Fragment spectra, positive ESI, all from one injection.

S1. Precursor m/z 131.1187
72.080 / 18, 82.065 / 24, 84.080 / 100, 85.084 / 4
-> Ion C6H15N2O+, likely [M+H]+ of C6H14N2O; structure open. Confidence 0.95. Observed at 15 s.
Peak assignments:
  84.080 = C5H10N+
  82.065 = C5H8N+
  72.080 = C4H10N+

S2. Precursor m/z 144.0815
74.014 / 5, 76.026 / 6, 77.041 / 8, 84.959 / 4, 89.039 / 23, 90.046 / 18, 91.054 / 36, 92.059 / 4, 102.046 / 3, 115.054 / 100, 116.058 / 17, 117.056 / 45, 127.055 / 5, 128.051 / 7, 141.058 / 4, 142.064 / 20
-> Ion formula C10H10N+; adduct and structure open. Class: Indoles and derivatives. Confidence 1.00. Observed at 77 s.
Peak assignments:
  117.056 = C8H7N+•
  115.054 = C9H7+
  91.054 = C7H7+
  90.046 = C7H6+•
  89.039 = C7H5+

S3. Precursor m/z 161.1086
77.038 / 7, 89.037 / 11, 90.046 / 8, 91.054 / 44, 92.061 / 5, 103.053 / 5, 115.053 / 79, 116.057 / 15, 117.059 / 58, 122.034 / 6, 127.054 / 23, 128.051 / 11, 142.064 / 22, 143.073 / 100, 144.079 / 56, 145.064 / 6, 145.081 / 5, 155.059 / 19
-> Ion formula C10H13N2+; adduct and structure open. Another ion of the same compound would help confirm this. Confidence 0.98. Observed at 78 s.
Peak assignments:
  144.079 = C10H10N+
  143.073 = C10H9N+•
  115.053 = C9H7+
  103.053 = C8H7+
  91.054 = C7H7+
  89.037 = C7H5+
  77.038 = C6H5+

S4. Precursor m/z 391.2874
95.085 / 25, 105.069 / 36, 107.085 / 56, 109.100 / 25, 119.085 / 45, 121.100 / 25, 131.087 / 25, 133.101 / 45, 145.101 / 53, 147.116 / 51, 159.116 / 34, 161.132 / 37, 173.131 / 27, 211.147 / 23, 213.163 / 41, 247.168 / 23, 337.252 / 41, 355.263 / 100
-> cholic acid, CC(CCC(=O)O)C1CCC2C3C(O)CC4CC(O)CCC4(C)C3CC(O)C12C or a close isomer (C24H40O5, [M+H-H2O]+). Class: Steroids and steroid derivatives. Confidence 0.94. Observed at 256 s.
Ranked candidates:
  3alpha,12alpha-Dihydroxy-5beta-chol-8-en-24-oic Acid, CC(CCC(=O)O)C1CCC2C3=C(CC(O)C21C)C1(C)CCC(O)CC1CC3 as [M+H]+ 16%
  cholic acid, CC(CCC(=O)O)C1CCC2C3C(O)CC4CC(O)CCC4(C)C3CC(O)C12C as [M+H-H2O]+ 10%
  avicholic acid, CC(CCC(=O)O)C1C(O)CC2C3C(O)CC4CC(O)CCC4(C)C3CCC21C as [M+H-H2O]+ 3%
  none of these 71%
Peak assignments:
  355.263 = C24H35O2+
  337.252 = C24H33O+
  247.168 = C16H23O2+
  213.163 = C16H21+
  211.147 = C16H19+
  173.131 = C13H17+
  161.132 = C12H17+
  159.116 = C12H15+
  147.116 = C11H15+
  145.101 = C11H13+
  133.101 = C10H13+
  121.100 = C9H13+
  119.085 = C9H11+
  107.085 = C8H11+
  105.069 = C8H9+
  95.085 = C7H11+

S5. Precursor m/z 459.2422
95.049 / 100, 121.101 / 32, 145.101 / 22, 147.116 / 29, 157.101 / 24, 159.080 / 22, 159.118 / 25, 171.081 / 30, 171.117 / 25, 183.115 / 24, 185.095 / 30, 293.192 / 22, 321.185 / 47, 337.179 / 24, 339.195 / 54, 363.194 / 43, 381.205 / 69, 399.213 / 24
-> Ion formula C26H35O7+; adduct and structure open. Confidence 0.93. Observed at 272 s.
Ranked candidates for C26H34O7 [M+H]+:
  CC1OC12C(C)(C(O)c1ccoc1)CCC1C34COC(=O)CC3OC(C)(C)C4CC(=O)C12C 7%
  Ganolucidoid B, CC(=O)OC1C(=O)C2=C(C(=O)CC3C2(C)CCC(O)C3(C)C)C2(C)C(=O)CC(C(C)=O)C12C 4%
  none of these 89%
Peak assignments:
  381.205 = C24H29O4+
  363.194 = C24H27O3+
  339.195 = C22H27O3+
  337.179 = C22H25O3+
  321.185 = C22H25O2+
  185.095 = C13H13O+
  171.117 = C13H15+
  159.080 = C11H11O+
  157.101 = C12H13+
  147.116 = C11H15+
  145.101 = C11H13+
  121.101 = C9H13+
  95.049 = C6H7O+

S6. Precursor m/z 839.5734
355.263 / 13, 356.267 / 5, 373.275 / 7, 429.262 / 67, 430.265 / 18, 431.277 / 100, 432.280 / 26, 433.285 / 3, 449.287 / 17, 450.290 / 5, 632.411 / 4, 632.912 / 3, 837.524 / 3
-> Ion formula C48H80NaO10+; adduct and structure open. Class: Steroids and steroid derivatives. Confidence 1.00. Observed at 275 s.
Ranked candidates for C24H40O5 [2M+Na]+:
  cholic acid, CC(CCC(=O)O)C1CCC2C3C(O)CC4CC(O)CCC4(C)C3CC(O)C12C 30%
  Muricholic acid, CC(CCC(=O)O)C1CCC2C3C(O)C(O)C4CC(O)CCC4(C)C3CCC12C 10%
  avicholic acid, CC(CCC(=O)O)C1C(O)CC2C3C(O)CC4CC(O)CCC4(C)C3CCC21C 4%
  3a,4b,12a-Trihydroxy-5b-cholanoic acid, CC(CCC(=O)O)C1CCC2C3CCC4C(O)C(O)CCC4(C)C3CC(O)C12C 4%
  6a,12a-Dihydroxylithocholic acid, CC(CCC(=O)O)C1CCC2C3CC(O)C4CC(O)CCC4(C)C3CC(O)C12C 4%
  none of these 48%
Peak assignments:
  355.263 = C24H35O2+

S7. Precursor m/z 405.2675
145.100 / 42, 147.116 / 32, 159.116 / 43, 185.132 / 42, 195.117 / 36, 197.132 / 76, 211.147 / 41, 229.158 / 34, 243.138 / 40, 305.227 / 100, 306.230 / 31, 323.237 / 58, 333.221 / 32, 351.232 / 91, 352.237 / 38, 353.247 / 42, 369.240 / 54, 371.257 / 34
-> C24H36O5, [M+H]+: 3a-7,12-diketo-cholanic-acid or an isomer (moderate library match). C1C(=O)C2(C)C(C(C)CCC(=O)O)CCC2C2C(=O)CC3CC(O)CCC3(C)C12. Class: Lipids and lipid-like molecules / Steroids and steroid derivatives. Observed at 279 s.
Peak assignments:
  369.240 = C24H33O3+
  351.232 = C24H31O2+
  333.221 = C24H29O+
  323.237 = C23H31O+
  305.227 = C23H29+
  229.158 = C16H21O+
  211.147 = C16H19+
  197.132 = C15H17+
  195.117 = C15H15+
  185.132 = C14H17+
  159.116 = C12H15+
  147.116 = C11H15+
  145.100 = C11H13+

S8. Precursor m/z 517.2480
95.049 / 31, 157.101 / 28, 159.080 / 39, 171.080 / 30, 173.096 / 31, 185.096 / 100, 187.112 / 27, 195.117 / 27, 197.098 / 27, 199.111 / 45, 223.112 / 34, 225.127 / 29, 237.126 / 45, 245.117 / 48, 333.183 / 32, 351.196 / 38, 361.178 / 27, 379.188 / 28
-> Ion C28H37O9+, likely [M+H]+ of C28H36O9; structure open. Confidence 0.92. Observed at 289 s.
Peak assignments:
  379.188 = C24H27O4+
  351.196 = C23H27O3+
  333.183 = C23H25O2+
  245.117 = C15H17O3+
  237.126 = C17H17O+
  225.127 = C16H17O+
  199.111 = C14H15O+
  187.112 = C13H15O+
  185.096 = C13H13O+
  173.096 = C12H13O+
  171.080 = C12H11O+
  159.080 = C11H11O+
  157.101 = C12H13+
  95.049 = C6H7O+

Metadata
Organism: Homo sapiens
Mass spectrometer: maXis
Preparation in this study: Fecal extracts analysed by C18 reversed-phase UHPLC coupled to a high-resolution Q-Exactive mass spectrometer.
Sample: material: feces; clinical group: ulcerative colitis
Title: IBD Severity Part 2 Human Samples
Tags: Human, IBD, Fecal, Serum
